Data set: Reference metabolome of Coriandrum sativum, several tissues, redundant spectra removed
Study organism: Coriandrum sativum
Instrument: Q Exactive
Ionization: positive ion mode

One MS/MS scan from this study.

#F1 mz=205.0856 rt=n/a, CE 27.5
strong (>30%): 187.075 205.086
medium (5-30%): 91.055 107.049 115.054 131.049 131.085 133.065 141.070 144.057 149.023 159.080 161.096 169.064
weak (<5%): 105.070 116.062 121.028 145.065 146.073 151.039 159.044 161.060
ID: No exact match. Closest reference: Butylidenephthalide, CCCC=C1OC(=O)c2ccccc21 ([M+H]+ 189.0910), shifted by +15.9949 (+O). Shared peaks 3, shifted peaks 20. Formula C12H12O3, [M+H]+. Reads as an extra oxygen (hydroxylated or oxidized form). The link is tentative.
Peaks: 205.086: C12H13O3+ precursor; 187.075: C12H11O2+ loss of H2O; 169.064: C12H9O+ loss of 2 H2O; 161.096: C11H13O+ loss of CO2; 161.060: C10H9O2+ loss of C2H4O; 159.080: C11H11O+ loss of CH2O2; 159.044: C10H7O2+ loss of C2H6O; 151.039: C8H7O3+ loss of C4H6; 149.023: C8H5O3+ loss of C4H8; 145.065: C10H9O+ loss of C2H4O2; 144.057: C10H8O+•; 141.070: C11H9+ loss of CH2O2 + H2O; 133.065: C9H9O+ loss of C3H4O2; 131.049: C9H7O+ loss of C3H6O2; 121.028: C7H5O2+ loss of C5H8O; 115.054: C9H7+ loss of C3H6O3; 107.049: C7H7O+ loss of C5H6O2; 105.070: C8H9+; 91.055: C7H7+
